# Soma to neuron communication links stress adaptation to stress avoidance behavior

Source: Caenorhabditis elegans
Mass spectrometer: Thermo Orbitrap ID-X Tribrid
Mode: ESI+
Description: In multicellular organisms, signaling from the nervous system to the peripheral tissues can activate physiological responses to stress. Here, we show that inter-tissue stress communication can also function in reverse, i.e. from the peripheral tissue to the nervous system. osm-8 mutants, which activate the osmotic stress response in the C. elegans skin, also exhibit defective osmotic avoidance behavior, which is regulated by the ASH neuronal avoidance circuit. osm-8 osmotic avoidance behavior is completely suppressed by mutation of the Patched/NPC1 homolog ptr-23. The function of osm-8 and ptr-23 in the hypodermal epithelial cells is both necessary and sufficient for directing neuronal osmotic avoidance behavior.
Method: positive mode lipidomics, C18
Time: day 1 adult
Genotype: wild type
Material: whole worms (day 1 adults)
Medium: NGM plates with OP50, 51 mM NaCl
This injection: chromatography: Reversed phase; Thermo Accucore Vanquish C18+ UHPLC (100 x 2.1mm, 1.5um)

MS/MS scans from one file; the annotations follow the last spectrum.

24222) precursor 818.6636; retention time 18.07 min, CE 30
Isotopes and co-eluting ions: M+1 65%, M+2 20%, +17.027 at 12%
86.096,"2";
184.073,"100" C5H15NO4P+;
185.077,"4"
24258) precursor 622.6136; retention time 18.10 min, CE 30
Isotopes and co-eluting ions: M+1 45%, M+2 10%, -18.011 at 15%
81.070,"2";
88.112,"4";
236.238,"6" C16H30N+;
238.253,"10" C16H32N+;
250.204,"2";
250.253,"100" C17H32N+;
251.259,"3";
268.264,"16" C17H34NO+;
586.592,"3";
604.608,"6"
24344) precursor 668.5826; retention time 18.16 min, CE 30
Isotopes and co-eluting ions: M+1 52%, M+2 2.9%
81.070,"24" C6H9+;
83.085,"17" C6H11+;
85.065,"42" C5H9O+;
95.085,"32" C7H11+;
97.101,"15" C7H13+;
109.101,"23" C8H13+;
111.117,"15" C8H15+;
121.101,"12" C9H13+;
123.117,"13" C9H15+;
135.117,"9" C10H15+;
137.133,"9" C10H17+;
265.254,"11";
369.299,"100" C22H41O4+;
370.303,"9";
381.300,"41" C23H41O4+;
383.315,"77" C23H43O4+;
409.331,"90" C25H45O4+;
410.335,"9";
423.346,"59" C26H47O4+;
549.487,"85" C35H65O4+;
550.493,"9";
591.536,"13"
24358) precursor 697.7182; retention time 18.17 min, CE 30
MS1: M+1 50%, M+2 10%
88.112,"100" C5H14N+;
89.115,"3";
100.913,"2";
129.055,"4" C6H9O3+;
238.250,"3";
250.253,"3";
617.929,"2"
24373) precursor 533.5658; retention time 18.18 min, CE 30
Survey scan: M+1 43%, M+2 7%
57.070,"18" C4H9+;
59.060,"46";
69.070,"25" C5H9+;
71.085,"37" C5H11+;
81.070,"59" C6H9+;
83.085,"71" C6H11+;
85.101,"29" C6H13+;
88.112,"23";
95.085,"100" C7H11+;
97.101,"61" C7H13+;
109.101,"99" C8H13+;
111.116,"25" C8H15+;
123.117,"56" C9H15+;
137.133,"31" C10H17+;
155.105,"18"

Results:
24222 (818.6636): Level 3: PC 38:0 | C46H92NO8P | [M+H]+.
24258 (622.6136): Likely formula C40H79NO3 ([M+H]+, ion C40H80NO3+).
24344 (668.5826): [M+NH4]+ of TG 37:1, C40H74O6 (rule-based lipid annotation).
24358 (697.7182): Best formula C44H92N2O3 as [M+H]+; not identified further.
24373 (533.5658): Formula only (level 4): C37H72O, [M+H]+.
